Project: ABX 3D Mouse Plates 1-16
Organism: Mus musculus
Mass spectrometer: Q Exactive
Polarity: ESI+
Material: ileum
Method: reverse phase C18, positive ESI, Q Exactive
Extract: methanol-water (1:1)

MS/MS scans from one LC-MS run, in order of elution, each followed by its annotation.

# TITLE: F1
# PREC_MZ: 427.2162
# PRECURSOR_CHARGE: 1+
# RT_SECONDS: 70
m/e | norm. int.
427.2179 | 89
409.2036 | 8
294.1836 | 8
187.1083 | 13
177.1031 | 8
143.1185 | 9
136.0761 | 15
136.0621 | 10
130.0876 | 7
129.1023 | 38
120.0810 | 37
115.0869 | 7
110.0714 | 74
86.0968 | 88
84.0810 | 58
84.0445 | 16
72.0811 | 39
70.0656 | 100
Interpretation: Ion formula C17H32N4NaO7+; adduct and structure open. Another ion of the same compound would help confirm this. Estimated probability 0.91.
Fragment ions: 70.0656 C4H8N+ | 72.0811 C4H10N+ | 84.0445 C4H6NO+ | 84.0810 C5H10N+ | 86.0968 C5H12N+ | 110.0714 C5H8N3+ | 115.0869 C5H11N2O+ | 120.0810 C8H10N+ | 129.1023 C6H13N2O+ | 136.0761 C8H10NO+ | 143.1185 C7H15N2O+ | 177.1031 C10H13N2O+ | 187.1083 C8H15N2O3+ | 427.2179 C17H32N4NaO7+ (precursor)

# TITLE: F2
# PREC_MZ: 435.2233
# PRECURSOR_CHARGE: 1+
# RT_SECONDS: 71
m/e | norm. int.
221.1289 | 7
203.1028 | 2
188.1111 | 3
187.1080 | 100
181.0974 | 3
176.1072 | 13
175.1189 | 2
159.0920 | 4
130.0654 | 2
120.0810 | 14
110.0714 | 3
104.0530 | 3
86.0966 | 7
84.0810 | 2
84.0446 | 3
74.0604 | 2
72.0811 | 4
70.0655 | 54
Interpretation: C21H31N4O6+; most likely C21H30N4O6 as [M+H]+. No structure assigned. Estimated probability 0.99.
Ranked candidates for C21H30N4O6 [M+H]+: CC(NC(=O)C1CCCN1C(=O)C(Cc1ccccc1)NC(=O)C(N)C(C)O)C(=O)O (in silico) 11% | CC(NC(=O)C1CCCN1C(=O)C(NC(=O)C(N)Cc1ccccc1)C(C)O)C(=O)O (in silico) 5% | other 84%
Fragment ions: 70.0655 C4H8N+ | 72.0811 C4H10N+ | 86.0966 C5H12N+ | 120.0810 C8H10N+ | 176.1072 C11H14NO+ | 187.1080 C8H15N2O3+ | 221.1289 C12H17N2O2+

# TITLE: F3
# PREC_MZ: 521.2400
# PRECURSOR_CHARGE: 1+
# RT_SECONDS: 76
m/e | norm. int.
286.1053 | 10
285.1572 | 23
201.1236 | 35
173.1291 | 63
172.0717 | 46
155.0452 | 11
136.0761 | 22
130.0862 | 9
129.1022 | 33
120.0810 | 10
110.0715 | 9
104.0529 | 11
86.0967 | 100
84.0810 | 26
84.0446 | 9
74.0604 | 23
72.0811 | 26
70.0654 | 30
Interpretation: C20H37N6O8S+; most likely C20H36N6O8S as [M+H]+. No structure assigned. Estimated probability 0.94.
Fragment ions: 70.0654 C4H8N+ | 72.0811 C4H10N+ | 74.0604 C3H8NO+ | 84.0446 C4H6NO+ | 84.0810 C5H10N+ | 86.0967 C5H12N+ | 104.0529 C4H10NS+ | 110.0715 C5H8N3+ | 120.0810 C8H10N+ | 129.1022 C6H13N2O+ | 130.0862 C6H12NO2+ | 136.0761 C8H10NO+ | 155.0452 C6H7N2O3+ | 172.0717 C6H10N3O3+ | 173.1291 C8H17N2O2+ | 201.1236 C9H17N2O3+

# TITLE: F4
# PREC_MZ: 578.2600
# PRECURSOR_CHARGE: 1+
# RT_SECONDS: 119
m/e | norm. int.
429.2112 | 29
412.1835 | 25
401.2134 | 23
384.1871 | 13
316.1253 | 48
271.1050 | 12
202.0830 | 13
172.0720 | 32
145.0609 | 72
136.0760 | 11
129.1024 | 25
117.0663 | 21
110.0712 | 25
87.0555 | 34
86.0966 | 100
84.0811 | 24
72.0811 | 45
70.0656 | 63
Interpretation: C22H40N7O9S+; most likely C22H39N7O9S as [M+H]+. No structure assigned. Estimated probability 0.96.
Fragment ions: 70.0656 C4H8N+ | 72.0811 C4H10N+ | 84.0811 C5H10N+ | 86.0966 C5H12N+ | 87.0555 C3H7N2O+ | 110.0712 C5H8N3+ | 117.0663 C4H9N2O2+ | 129.1024 C6H13N2O+ | 136.0760 C8H10NO+ | 145.0609 C5H9N2O3+ | 172.0720 C6H10N3O3+ | 271.1050 C10H15N4O5+ | 316.1253 C11H18N5O6+ | 412.1835 C17H26N5O7+

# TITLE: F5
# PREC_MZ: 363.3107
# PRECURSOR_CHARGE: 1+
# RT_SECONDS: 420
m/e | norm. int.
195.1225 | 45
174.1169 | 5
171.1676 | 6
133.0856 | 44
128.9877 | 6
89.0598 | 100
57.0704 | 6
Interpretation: C20H43O5+; most likely C20H42O5 as [M+H]+. No structure assigned. Estimated probability 0.97.
Ranked candidates for C20H42O5 [M+H]+: 3,6,9,12-Tetraoxatetracosan-1-ol, CCCCCCCCCCCCOCCOCCOCCOCCO 30% | 2-[2-[2-(2-dodecan-2-yloxyethoxy)ethoxy]ethoxy]ethanol, CCCCCCCCCCC(C)OCCOCCOCCOCCO 8% | other 62%
Fragment ions: 57.0704 C4H9+ | 195.1225 C8H19O5+

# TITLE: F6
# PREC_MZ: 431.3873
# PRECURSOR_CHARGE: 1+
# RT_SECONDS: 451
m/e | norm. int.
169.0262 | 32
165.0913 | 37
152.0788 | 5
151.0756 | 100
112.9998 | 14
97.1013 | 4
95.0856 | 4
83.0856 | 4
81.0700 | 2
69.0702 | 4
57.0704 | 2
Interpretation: Ion formula C29H51O2+; adduct and structure open. Class: Prenol lipids. Estimated probability 1.00.
Ranked candidates for C29H50O2 [M+H]+: alpha-Tocopherol, Cc1c(C)c2c(c(C)c1O)CCC(C)(CCCC(C)CCCC(C)CCCC(C)C)O2 8% | CCc1c(O)cc(C)c2c1CCC(C)(CCCC(C)CCCC(C)CCCC(C)C)O2 4% | CC1=C(C)C(=O)C(CCC(C)(C)CCCC(C)CCCC(C)CCCC(C)C)=CC1=O (in silico) 3% | other 85%
Fragment ions: 95.0856 C7H11+ | 97.1013 C7H13+ | 151.0756 C9H11O2+ | 165.0913 C10H13O2+
